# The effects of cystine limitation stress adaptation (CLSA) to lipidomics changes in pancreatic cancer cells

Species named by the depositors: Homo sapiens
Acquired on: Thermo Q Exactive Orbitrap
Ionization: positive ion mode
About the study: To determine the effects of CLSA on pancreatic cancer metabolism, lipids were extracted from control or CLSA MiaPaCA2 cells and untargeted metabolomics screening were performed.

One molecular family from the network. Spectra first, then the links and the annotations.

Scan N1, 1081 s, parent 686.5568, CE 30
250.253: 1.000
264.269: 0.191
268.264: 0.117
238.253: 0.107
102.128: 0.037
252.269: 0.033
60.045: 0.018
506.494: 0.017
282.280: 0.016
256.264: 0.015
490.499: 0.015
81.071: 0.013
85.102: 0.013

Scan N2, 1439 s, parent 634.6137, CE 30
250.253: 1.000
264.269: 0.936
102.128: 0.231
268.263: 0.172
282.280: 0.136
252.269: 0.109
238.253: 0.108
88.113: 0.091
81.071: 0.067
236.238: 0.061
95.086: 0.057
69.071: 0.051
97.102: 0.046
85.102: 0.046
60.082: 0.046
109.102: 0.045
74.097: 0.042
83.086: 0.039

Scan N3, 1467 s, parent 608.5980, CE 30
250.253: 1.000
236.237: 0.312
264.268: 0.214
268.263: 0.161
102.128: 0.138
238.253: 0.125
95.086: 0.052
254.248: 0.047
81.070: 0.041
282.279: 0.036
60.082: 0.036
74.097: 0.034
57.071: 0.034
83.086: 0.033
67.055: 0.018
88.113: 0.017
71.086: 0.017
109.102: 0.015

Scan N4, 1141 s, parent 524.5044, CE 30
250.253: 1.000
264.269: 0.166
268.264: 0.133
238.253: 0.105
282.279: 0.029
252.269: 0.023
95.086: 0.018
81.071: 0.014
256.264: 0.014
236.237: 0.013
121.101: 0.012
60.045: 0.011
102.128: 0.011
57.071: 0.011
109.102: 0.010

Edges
N2 vs N3: delta m/z 26.016, +C2H2
N3 vs N4: delta m/z 84.094, +C6H12
N1 vs N4: delta m/z 162.052, +C6H10O5

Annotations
N2: Lipid: Cer 41:2;O2 (C41H79NO3, [M+H]+). Only the total of carbons and double bonds is known.
N3: The ion is C39H78NO3+.
N4: Ion C33H66NO3+, likely [M+H]+ of C33H65NO3; structure open.
N1: Ion C39H76NO8+, likely [M+H]+ of C39H75NO8; structure open.
